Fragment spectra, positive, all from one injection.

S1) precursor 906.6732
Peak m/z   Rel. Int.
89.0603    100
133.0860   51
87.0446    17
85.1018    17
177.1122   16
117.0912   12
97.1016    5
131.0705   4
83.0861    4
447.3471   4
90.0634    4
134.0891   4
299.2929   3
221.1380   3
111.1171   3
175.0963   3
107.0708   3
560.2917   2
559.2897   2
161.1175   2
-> Ion C45H96NO16+, likely [M+NH4]+ of C45H92O16; structure open. Estimated probability 0.93. RT 5.8 min.
Structure candidates for C45H92O16 [M+NH4]+, most likely first: 0.22 CCCCCCCCCCCCCCCOCCOCCOCCOCCOCCOCCOCCOCCOCCOCCOCCOCCOCCOCCOCCO; 0.78 something else
Peak assignments: 83.0861 C6H11+; 85.1018 C6H13+; 87.0446 C4H7O2+; 89.0603 C4H9O2+; 97.1016 C7H13+; 117.0912 C6H13O2+; 131.0705 C6H11O3+; 133.0860 C6H13O3+; 177.1122 C8H17O4+

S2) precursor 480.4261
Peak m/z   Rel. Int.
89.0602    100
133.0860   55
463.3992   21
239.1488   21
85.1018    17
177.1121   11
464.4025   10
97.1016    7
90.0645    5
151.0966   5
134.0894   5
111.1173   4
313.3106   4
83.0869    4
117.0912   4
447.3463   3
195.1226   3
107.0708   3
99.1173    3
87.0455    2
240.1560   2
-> Ion C26H58NO6+, likely [M+NH4]+ of C26H54O6; structure open. Estimated probability 0.96. RT 6.0 min.
Structure candidates for C26H54O6 [M+NH4]+, most likely first: 0.48 2-[2-[2-[2-(2-hexadecoxyethoxy)ethoxy]ethoxy]ethoxy]ethanol, CCCCCCCCCCCCCCCCOCCOCCOCCOCCOCCO; 0.52 something else
Peak assignments: 85.1018 C6H13+; 97.1016 C7H13+; 111.1173 C8H15+; 151.0966 C6H15O4+; 239.1488 C10H23O6+; 463.3992 C26H55O6+

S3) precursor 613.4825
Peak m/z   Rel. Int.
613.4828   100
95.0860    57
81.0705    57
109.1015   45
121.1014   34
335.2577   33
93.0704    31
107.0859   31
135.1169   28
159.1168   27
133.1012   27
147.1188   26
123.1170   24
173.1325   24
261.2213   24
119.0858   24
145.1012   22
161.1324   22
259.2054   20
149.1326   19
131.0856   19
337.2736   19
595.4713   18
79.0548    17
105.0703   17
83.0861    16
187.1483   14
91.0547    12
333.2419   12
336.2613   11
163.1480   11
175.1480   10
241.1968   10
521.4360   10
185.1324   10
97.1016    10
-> Ion C39H65O5+, likely [M+H]+ of C39H64O5; structure open. Estimated probability 0.96. RT 6.2 min.
Peak assignments: 79.0548 C6H7+; 81.0705 C6H9+; 83.0861 C6H11+; 91.0547 C7H7+; 93.0704 C7H9+; 95.0860 C7H11+; 97.1016 C7H13+; 105.0703 C8H9+; 107.0859 C8H11+; 109.1015 C8H13+; 119.0858 C9H11+; 121.1014 C9H13+; 123.1170 C9H15+; 131.0856 C10H11+; 133.1012 C10H13+; 135.1169 C10H15+; 145.1012 C11H13+; 149.1326 C11H17+; 159.1168 C12H15+; 161.1324 C12H17+; 163.1480 C12H19+; 173.1325 C13H17+; 175.1480 C13H19+; 185.1324 C14H17+; 187.1483 C14H19+; 259.2054 C18H27O+; 261.2213 C18H29O+; 333.2419 C21H33O3+; 335.2577 C21H35O3+; 337.2736 C21H37O3+; 521.4360 C36H57O2+; 595.4713 C39H63O4+; 613.4828 C39H65O5+ (precursor)

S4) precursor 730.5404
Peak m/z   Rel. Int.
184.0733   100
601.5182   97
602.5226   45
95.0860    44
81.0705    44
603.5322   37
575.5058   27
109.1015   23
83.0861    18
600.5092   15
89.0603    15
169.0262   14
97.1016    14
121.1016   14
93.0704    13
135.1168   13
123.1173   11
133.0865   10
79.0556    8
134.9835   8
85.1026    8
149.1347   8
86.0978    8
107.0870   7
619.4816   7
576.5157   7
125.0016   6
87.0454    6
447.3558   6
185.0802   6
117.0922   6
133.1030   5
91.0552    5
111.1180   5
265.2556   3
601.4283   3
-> Level 3: PC 32:2 | C40H76NO8P | [M+H]+. RT 6.1 min.
Peak assignments: 81.0705 C6H9+; 83.0861 C6H11+; 91.0552 C7H7+; 93.0704 C7H9+; 95.0860 C7H11+; 97.1016 C7H13+; 109.1015 C8H13+; 111.1180 C8H15+; 117.0922 C6H13O2+; 121.1016 C9H13+; 123.1173 C9H15+; 134.9835 C3H4O4P+; 135.1168 C10H15+; 169.0262 C4H10O5P+; 184.0733 C5H15NO4P+; 575.5058 C37H67O4+; 601.5182 C39H69O4+

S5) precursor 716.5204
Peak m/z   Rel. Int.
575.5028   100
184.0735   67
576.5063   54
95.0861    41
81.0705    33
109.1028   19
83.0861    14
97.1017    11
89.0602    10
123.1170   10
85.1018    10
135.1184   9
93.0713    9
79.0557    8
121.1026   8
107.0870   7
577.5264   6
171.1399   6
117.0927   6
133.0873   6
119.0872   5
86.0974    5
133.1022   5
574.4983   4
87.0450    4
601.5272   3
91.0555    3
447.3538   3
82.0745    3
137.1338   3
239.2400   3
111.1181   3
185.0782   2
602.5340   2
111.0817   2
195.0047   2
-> The ion is C39H75NO8P+. Estimated probability 1.00. RT 6.0 min.
Peak assignments: 81.0705 C6H9+; 83.0861 C6H11+; 85.1018 C6H13+; 86.0974 C5H12N+; 87.0450 C4H7O2+; 95.0861 C7H11+; 97.1017 C7H13+; 123.1170 C9H15+; 133.1022 C10H13+; 184.0735 C5H15NO4P+; 574.4983 C33H69NO4P+; 575.5028 C37H67O4+

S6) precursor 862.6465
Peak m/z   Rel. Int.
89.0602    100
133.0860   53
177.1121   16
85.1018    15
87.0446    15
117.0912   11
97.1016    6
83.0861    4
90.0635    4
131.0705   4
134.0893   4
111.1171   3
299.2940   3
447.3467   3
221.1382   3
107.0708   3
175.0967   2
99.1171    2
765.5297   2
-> Ion C43H92NO15+, likely [M+NH4]+ of C43H88O15; structure open. Likely class: Organooxygen compounds. Estimated probability 0.96. RT 5.8 min.
Structure candidates for C43H88O15 [M+NH4]+, most likely first: 0.30 CCCCCCCCCCCCCCCOCCOCCOCCOCCOCCOCCOCCOCCOCCOCCOCCOCCOCCOCCO; 0.70 something else
Peak assignments: 83.0861 C6H11+; 85.1018 C6H13+; 87.0446 C4H7O2+; 89.0602 C4H9O2+; 97.1016 C7H13+; 117.0912 C6H13O2+; 133.0860 C6H13O3+; 177.1121 C8H17O4+

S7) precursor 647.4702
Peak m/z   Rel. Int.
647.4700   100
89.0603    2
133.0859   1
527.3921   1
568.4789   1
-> Ion C33H68NaO10+, likely [M+Na]+ of C33H68O10; structure open. Another ion of the same compound would help confirm this. Estimated probability 0.92. RT 5.9 min.
Peak assignments: 89.0603 C4H9O2+; 133.0859 C6H13O3+; 527.3921 C28H56NaO7+; 647.4700 C33H68NaO10+ (precursor)

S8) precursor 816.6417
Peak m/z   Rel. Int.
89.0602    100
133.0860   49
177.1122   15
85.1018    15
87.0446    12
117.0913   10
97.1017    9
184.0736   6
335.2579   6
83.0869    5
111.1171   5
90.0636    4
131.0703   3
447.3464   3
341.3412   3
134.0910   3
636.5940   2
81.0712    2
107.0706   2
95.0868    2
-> Ion C42H90NO13+, likely [M+NH4]+ of C42H86O13; structure open. Estimated probability 0.97. RT 6.2 min.
Structure candidates for C42H86O13 [M+NH4]+, most likely first: 0.30 CCCCCCCCCCCCCCCCCCOCCOCCOCCOCCOCCOCCOCCOCCOCCOCCOCCOCCO; 0.70 something else
Peak assignments: 85.1018 C6H13+; 87.0446 C4H7O2+; 89.0602 C4H9O2+; 97.1017 C7H13+; 111.1171 C8H15+; 117.0913 C6H13O2+; 133.0860 C6H13O3+; 177.1122 C8H17O4+; 335.2579 C21H35O3+

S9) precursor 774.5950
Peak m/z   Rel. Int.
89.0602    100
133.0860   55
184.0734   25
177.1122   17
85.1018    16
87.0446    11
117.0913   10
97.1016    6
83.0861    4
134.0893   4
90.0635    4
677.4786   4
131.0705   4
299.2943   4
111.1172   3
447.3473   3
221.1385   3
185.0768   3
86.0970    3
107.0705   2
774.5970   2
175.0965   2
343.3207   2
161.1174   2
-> Ion C39H84NO13+, likely [M+NH4]+ of C39H80O13; structure open. Estimated probability 0.97. RT 5.8 min.
Structure candidates for C39H80O13 [M+NH4]+, most likely first: 0.49 CCCCCCCCCCCCCCCOCCOCCOCCOCCOCCOCCOCCOCCOCCOCCOCCOCCO; 0.51 something else
Peak assignments: 83.0861 C6H11+; 85.1018 C6H13+; 87.0446 C4H7O2+; 89.0602 C4H9O2+; 97.1016 C7H13+; 117.0913 C6H13O2+; 133.0860 C6H13O3+; 177.1122 C8H17O4+; 184.0734 C9H12O4+•; 774.5970 C39H84NO13+ (precursor)

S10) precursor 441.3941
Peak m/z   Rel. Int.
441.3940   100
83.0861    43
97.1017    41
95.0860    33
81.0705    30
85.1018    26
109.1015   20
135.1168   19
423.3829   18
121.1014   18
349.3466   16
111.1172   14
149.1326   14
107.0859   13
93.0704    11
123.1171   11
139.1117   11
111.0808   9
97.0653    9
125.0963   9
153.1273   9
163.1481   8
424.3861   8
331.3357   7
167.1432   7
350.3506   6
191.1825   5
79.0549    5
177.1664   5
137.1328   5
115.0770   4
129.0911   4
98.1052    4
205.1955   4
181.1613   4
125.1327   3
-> The ion is C27H53O4+. Estimated probability 1.00. RT 5.9 min.
Peak assignments: 79.0549 C6H7+; 81.0705 C6H9+; 83.0861 C6H11+; 85.1018 C6H13+; 93.0704 C7H9+; 95.0860 C7H11+; 97.0653 C6H9O+; 97.1017 C7H13+; 107.0859 C8H11+; 109.1015 C8H13+; 111.0808 C7H11O+; 111.1172 C8H15+; 121.1014 C9H13+; 123.1171 C9H15+; 125.0963 C8H13O+; 125.1327 C9H17+; 129.0911 C7H13O2+; 135.1168 C10H15+; 137.1328 C10H17+; 139.1117 C9H15O+; 149.1326 C11H17+; 153.1273 C10H17O+; 163.1481 C12H19+; 167.1432 C11H19O+; 205.1955 C15H25+; 331.3357 C24H43+; 349.3466 C24H45O+; 423.3829 C27H51O3+; 441.3940 C27H53O4+ (precursor)

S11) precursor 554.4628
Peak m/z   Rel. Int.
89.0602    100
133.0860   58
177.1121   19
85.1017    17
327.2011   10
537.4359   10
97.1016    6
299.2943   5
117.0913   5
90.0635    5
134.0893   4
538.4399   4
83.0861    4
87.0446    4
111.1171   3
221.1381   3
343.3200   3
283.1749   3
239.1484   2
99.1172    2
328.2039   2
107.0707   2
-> Level 3: related to the [M+NH4]+ ion of Polidocanol, CCCCCCCCCCCCOCCOCCOCCOCCOCCOCCOCCOCCOCCO, with -CH2O2 (-46.0055 Da). (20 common, 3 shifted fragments) Formula C29H60O8, [M+NH4]+. The link is tentative. RT 5.9 min.
Peak assignments: 83.0861 C6H11+; 85.1017 C6H13+; 87.0446 C4H7O2+; 97.1016 C7H13+; 99.1172 C7H15+; 107.0707 C4H11O3+; 111.1171 C8H15+; 117.0913 C6H13O2+; 239.1484 C10H23O6+; 283.1749 C12H27O7+; 327.2011 C14H31O8+; 537.4359 C29H61O8+

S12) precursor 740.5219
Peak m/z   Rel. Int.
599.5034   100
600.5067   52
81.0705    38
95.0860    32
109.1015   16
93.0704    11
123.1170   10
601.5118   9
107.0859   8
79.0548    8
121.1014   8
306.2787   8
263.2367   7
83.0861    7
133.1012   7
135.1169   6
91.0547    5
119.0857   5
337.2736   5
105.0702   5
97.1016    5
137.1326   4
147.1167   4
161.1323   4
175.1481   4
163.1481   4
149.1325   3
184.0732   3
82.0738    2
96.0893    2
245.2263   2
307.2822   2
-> [M+H]+ of PE 36:4, C41H74NO8P (rule-based lipid annotation). RT 5.8 min.
Peak assignments: 79.0548 C6H7+; 81.0705 C6H9+; 83.0861 C6H11+; 91.0547 C7H7+; 93.0704 C7H9+; 95.0860 C7H11+; 97.1016 C7H13+; 105.0702 C8H9+; 107.0859 C8H11+; 109.1015 C8H13+; 119.0857 C9H11+; 121.1014 C9H13+; 123.1170 C9H15+; 133.1012 C10H13+; 135.1169 C10H15+; 137.1326 C10H17+; 147.1167 C11H15+; 161.1323 C12H17+; 263.2367 C18H31O+; 306.2787 C20H36NO+; 337.2736 C21H37O3+; 599.5034 C39H67O4+

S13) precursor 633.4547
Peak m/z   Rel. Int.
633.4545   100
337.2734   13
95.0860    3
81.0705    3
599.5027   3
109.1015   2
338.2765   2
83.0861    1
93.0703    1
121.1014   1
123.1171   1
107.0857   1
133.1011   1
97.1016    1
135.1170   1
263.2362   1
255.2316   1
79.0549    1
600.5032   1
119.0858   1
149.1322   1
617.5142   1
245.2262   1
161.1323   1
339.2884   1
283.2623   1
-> Ion C32H66NaO10+, likely [M+Na]+ of C32H66O10; structure open. Another ion of the same compound would help confirm this. Estimated probability 0.92. RT 5.7 min.
Peak assignments: 79.0549 C6H7+; 81.0705 C6H9+; 83.0861 C6H11+; 93.0703 C7H9+; 95.0860 C7H11+; 97.1016 C7H13+; 107.0857 C8H11+; 109.1015 C8H13+; 119.0858 C9H11+; 121.1014 C9H13+; 123.1171 C9H15+; 133.1011 C10H13+; 135.1170 C10H15+; 149.1322 C11H17+; 161.1323 C12H17+; 245.2262 C18H29+; 255.2316 C16H31O2+; 337.2734 C21H37O3+; 339.2884 C19H40NaO3+; 633.4545 C32H66NaO10+ (precursor)

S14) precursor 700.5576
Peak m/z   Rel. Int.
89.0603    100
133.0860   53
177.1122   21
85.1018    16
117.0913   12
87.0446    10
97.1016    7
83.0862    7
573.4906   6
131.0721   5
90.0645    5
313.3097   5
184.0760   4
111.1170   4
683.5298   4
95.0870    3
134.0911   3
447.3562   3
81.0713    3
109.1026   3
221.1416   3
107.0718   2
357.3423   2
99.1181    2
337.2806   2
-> Ion C36H78NO11+, likely [M+NH4]+ of C36H74O11; structure open. Estimated probability 0.96. RT 6.0 min.
Structure candidates for C36H74O11 [M+NH4]+, most likely first: 0.50 CCCCCCCCCCCCCCCCOCCOCCOCCOCCOCCOCCOCCOCCOCCOCCO; 0.50 something else
Peak assignments: 83.0862 C6H11+; 85.1018 C6H13+; 87.0446 C4H7O2+; 89.0603 C4H9O2+; 97.1016 C7H13+; 111.1170 C8H15+; 117.0913 C6H13O2+; 133.0860 C6H13O3+; 177.1122 C8H17O4+; 184.0760 C12H10NO+; 313.3097 C20H41O2+; 683.5298 C36H75O11+

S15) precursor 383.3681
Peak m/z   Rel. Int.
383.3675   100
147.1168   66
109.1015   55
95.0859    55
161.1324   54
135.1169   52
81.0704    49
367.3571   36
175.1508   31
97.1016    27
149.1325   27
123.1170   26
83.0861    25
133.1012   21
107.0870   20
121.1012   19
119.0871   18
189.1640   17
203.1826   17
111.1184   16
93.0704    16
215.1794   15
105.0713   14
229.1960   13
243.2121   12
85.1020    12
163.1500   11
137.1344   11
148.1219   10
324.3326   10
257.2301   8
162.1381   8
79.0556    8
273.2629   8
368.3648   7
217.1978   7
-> The ion is C28H47+. Estimated probability 1.00. RT 6.2 min.
Structure candidates, most likely first: 0.26 Campesterol, CC(C)C(C)CCC(C)C1CCC2C3CC=C4CC(O)CCC4(C)C3CCC12C as [M+H-H2O]+; 0.04 6alpha-hydroxycampestanol, CC(C)C(C)CCC(C)C1CCC2C3CC(O)C4CC(O)CCC4(C)C3CCC12C as [M+H-2H2O]+; 0.70 something else
Peak assignments: 81.0704 C6H9+; 83.0861 C6H11+; 85.1020 C6H13+; 93.0704 C7H9+; 95.0859 C7H11+; 97.1016 C7H13+; 109.1015 C8H13+; 121.1012 C9H13+; 123.1170 C9H15+; 133.1012 C10H13+; 135.1169 C10H15+; 147.1168 C11H15+; 149.1325 C11H17+; 161.1324 C12H17+; 189.1640 C14H21+; 215.1794 C16H23+; 229.1960 C17H25+; 243.2121 C18H27+; 383.3675 C28H47+ (precursor)

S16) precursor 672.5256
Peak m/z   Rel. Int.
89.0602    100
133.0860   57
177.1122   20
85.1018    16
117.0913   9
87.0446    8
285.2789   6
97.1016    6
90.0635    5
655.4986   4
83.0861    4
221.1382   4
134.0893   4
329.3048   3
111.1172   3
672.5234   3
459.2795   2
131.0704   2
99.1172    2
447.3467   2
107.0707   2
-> Ion C34H74NO11+, likely [M+NH4]+ of C34H70O11; structure open. Likely class: Organooxygen compounds. Estimated probability 0.98. RT 5.7 min.
Structure candidates for C34H70O11 [M+NH4]+, most likely first: 0.50 CCCCCCCCCCCCCCOCCOCCOCCOCCOCCOCCOCCOCCOCCOCCO; 0.50 something else
Peak assignments: 83.0861 C6H11+; 85.1018 C6H13+; 87.0446 C4H7O2+; 89.0602 C4H9O2+; 97.1016 C7H13+; 117.0913 C6H13O2+; 133.0860 C6H13O3+; 177.1122 C8H17O4+; 221.1382 C10H21O5+; 285.2789 C18H37O2+; 655.4986 C34H71O11+; 672.5234 C34H74NO11+ (precursor)

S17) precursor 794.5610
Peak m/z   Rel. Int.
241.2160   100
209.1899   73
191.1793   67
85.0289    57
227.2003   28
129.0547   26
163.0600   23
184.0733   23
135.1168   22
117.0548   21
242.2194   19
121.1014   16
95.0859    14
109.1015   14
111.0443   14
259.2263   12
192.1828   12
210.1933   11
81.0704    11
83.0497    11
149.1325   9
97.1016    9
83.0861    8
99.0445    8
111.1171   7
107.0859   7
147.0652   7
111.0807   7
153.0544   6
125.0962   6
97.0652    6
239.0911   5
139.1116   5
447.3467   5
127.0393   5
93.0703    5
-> Ion C41H80NO13+, likely [M+NH4]+ of C41H76O13; structure open. Estimated probability 0.99. RT 6.2 min.
Peak assignments: 81.0704 C6H9+; 83.0497 C5H7O+; 83.0861 C6H11+; 85.0289 C4H5O2+; 93.0703 C7H9+; 95.0859 C7H11+; 97.0652 C6H9O+; 97.1016 C7H13+; 99.0445 C5H7O2+; 107.0859 C8H11+; 109.1015 C8H13+; 111.0443 C6H7O2+; 111.0807 C7H11O+; 111.1171 C8H15+; 117.0548 C5H9O3+; 121.1014 C9H13+; 125.0962 C8H13O+; 127.0393 C6H7O3+; 129.0547 C6H9O3+; 135.1168 C10H15+; 139.1116 C9H15O+; 147.0652 C6H11O4+; 149.1325 C11H17+; 153.0544 C8H9O3+; 163.0600 C6H11O5+; 184.0733 C9H12O4+•; 191.1793 C14H23+; 209.1899 C14H25O+; 227.2003 C14H27O2+; 239.0911 C12H15O5+; 241.2160 C15H29O2+; 259.2263 C15H31O3+

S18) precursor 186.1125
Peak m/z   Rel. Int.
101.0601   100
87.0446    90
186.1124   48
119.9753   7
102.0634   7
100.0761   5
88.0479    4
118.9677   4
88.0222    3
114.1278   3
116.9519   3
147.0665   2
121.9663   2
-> The ion is C9H16NO3+. Estimated probability 0.99. RT 6.1 min.
Peak assignments: 87.0446 C4H7O2+; 100.0761 C5H10NO+; 101.0601 C5H9O2+; 186.1124 C9H16NO3+ (precursor)

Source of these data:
Organism: Zea mays
Instrument: Q-Exactive
Study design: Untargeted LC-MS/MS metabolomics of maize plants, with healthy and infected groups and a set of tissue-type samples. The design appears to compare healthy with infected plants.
Method: Q-Exactive LC-MS/MS
Health: infected
Project: 3D-Maize I
